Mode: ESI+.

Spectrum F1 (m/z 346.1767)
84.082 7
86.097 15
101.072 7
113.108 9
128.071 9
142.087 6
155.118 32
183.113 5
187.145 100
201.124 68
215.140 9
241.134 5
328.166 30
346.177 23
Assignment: Likely formula C18H23N3O4 ([M+H]+, ion C18H24N3O4+). Estimated probability 0.86. tR 589 s.
Possible structures for C18H23N3O4 [M+H]+ (probability): 13% CC(=O)NC(CCCCNCC(=O)c1c[nH]c2ccccc12)C(=O)O (in silico); 87% something else
Annotated peaks: 84.082 = C5H10N+; 86.097 = C5H12N+; 101.072 = C4H9N2O+; 113.108 = C6H13N2+; 128.071 = C6H10NO2+; 142.087 = C7H12NO2+; 155.118 = C8H15N2O+; 183.113 = C9H15N2O2+; 187.145 = C9H19N2O2+; 201.124 = C9H17N2O3+; 215.140 = C10H19N2O3+; 241.134 = C15H17N2O+; 328.166 = C18H22N3O3+ (loss of H2O); 346.177 = C18H24N3O4+ (precursor)

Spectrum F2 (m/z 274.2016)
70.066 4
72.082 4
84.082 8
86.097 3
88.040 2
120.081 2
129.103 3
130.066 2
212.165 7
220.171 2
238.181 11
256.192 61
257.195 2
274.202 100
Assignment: Likely formula C14H27NO4 ([M+H]+, ion C14H28NO4+). Estimated probability 0.88. tR 590 s.
Annotated peaks: 70.066 = C4H8N+; 72.082 = C4H10N+; 84.082 = C5H10N+; 86.097 = C5H12N+; 212.165 = C12H22NO2+ (loss of C2H6O2); 238.181 = C14H24NO2+ (loss of 2 H2O); 256.192 = C14H26NO3+ (loss of H2O); 274.202 = C14H28NO4+ (precursor)

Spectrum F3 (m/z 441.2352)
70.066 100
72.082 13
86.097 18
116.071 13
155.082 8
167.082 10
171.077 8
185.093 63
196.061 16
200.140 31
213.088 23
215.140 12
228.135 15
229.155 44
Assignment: Likely formula C20H32N4O7 ([M+H]+, ion C20H33N4O7+). Class: Polypeptides. Estimated probability 0.98. tR 590 s.
Annotated peaks: 70.066 = C4H8N+; 72.082 = C4H10N+; 86.097 = C5H12N+; 116.071 = C5H10NO2+; 155.082 = C7H11N2O2+; 167.082 = C8H11N2O2+; 171.077 = C7H11N2O3+; 185.093 = C8H13N2O3+; 196.061 = C9H10NO4+; 200.140 = C9H18N3O2+; 213.088 = C9H13N2O4+; 215.140 = C10H19N2O3+; 228.135 = C10H18N3O3+; 229.155 = C11H21N2O3+

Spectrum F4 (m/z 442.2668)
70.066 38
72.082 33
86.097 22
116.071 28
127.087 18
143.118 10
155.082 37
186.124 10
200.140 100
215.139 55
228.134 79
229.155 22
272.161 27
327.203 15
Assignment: Likely formula C20H35N5O6 ([M+H]+, ion C20H36N5O6+). Estimated probability 0.97. tR 590 s.
Annotated peaks: 70.066 = C4H8N+; 72.082 = C4H10N+; 86.097 = C5H12N+; 116.071 = C5H10NO2+; 127.087 = C6H11N2O+; 143.118 = C7H15N2O+; 155.082 = C7H11N2O2+; 186.124 = C8H16N3O2+; 200.140 = C9H18N3O2+; 229.155 = C11H21N2O3+; 272.161 = C12H22N3O4+; 327.203 = C15H27N4O4+

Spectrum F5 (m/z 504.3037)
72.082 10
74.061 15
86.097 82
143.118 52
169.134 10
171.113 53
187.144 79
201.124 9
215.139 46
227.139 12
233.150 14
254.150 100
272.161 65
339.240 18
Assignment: Likely formula C22H41N5O8 ([M+H]+, ion C22H42N5O8+). Estimated probability 0.98. tR 590 s.
Annotated peaks: 72.082 = C4H10N+; 74.061 = C3H8NO+; 86.097 = C5H12N+; 143.118 = C7H15N2O+; 169.134 = C9H17N2O+; 171.113 = C8H15N2O2+; 187.144 = C9H19N2O2+; 201.124 = C9H17N2O3+; 215.139 = C10H19N2O3+; 227.139 = C11H19N2O3+; 254.150 = C12H20N3O3+; 272.161 = C12H22N3O4+

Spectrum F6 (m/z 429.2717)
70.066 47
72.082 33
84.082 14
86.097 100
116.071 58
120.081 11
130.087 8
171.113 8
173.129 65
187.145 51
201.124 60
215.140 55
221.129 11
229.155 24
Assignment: The ion is C20H37N4O6+. Estimated probability 1.00. tR 591 s.
Annotated peaks: 70.066 = C4H8N+; 72.082 = C4H10N+; 84.082 = C5H10N+; 86.097 = C5H12N+; 116.071 = C5H10NO2+; 120.081 = C8H10N+; 130.087 = C6H12NO2+; 171.113 = C8H15N2O2+; 173.129 = C8H17N2O2+; 187.145 = C9H19N2O2+; 201.124 = C9H17N2O3+; 215.140 = C10H19N2O3+; 221.129 = C12H17N2O2+; 229.155 = C11H21N2O3+

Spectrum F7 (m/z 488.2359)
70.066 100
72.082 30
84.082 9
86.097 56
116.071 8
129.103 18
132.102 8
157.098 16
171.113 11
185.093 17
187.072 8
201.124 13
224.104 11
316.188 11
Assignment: Likely formula C20H33N5O9 ([M+H]+, ion C20H34N5O9+). Estimated probability 0.97. tR 593 s.
Annotated peaks: 70.066 = C4H8N+; 72.082 = C4H10N+; 84.082 = C5H10N+; 86.097 = C5H12N+; 116.071 = C5H10NO2+; 129.103 = C6H13N2O+; 132.102 = C6H14NO2+; 157.098 = C7H13N2O2+; 171.113 = C8H15N2O2+; 185.093 = C8H13N2O3+; 187.072 = C7H11N2O4+; 201.124 = C9H17N2O3+; 224.104 = C10H14N3O3+; 316.188 = C14H26N3O5+

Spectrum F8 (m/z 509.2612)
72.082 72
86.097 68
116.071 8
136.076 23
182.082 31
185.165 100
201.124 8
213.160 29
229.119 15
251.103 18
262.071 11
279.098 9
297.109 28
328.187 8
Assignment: Likely formula C24H36N4O8 ([M+H]+, ion C24H37N4O8+). Class: Polypeptides. Estimated probability 0.96. tR 593 s.
Annotated peaks: 72.082 = C4H10N+; 86.097 = C5H12N+; 116.071 = C5H10NO2+; 136.076 = C8H10NO+; 182.082 = C9H12NO3+; 185.165 = C10H21N2O+; 201.124 = C9H17N2O3+; 213.160 = C11H21N2O2+; 229.119 = C10H17N2O4+; 251.103 = C12H15N2O4+; 262.071 = C13H12NO5+; 279.098 = C13H15N2O5+; 297.109 = C13H17N2O6+; 328.187 = C15H26N3O5+

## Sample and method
Species: Mus musculus
Acquired on: Q-Exactive
Study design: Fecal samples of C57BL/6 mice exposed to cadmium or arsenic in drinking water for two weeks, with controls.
This injection: method: nanoLC Q-Exactive positive DDA; material: feces; medium: drinking water; strain: C57BL/6; time: 2 weeks exposure
Dataset: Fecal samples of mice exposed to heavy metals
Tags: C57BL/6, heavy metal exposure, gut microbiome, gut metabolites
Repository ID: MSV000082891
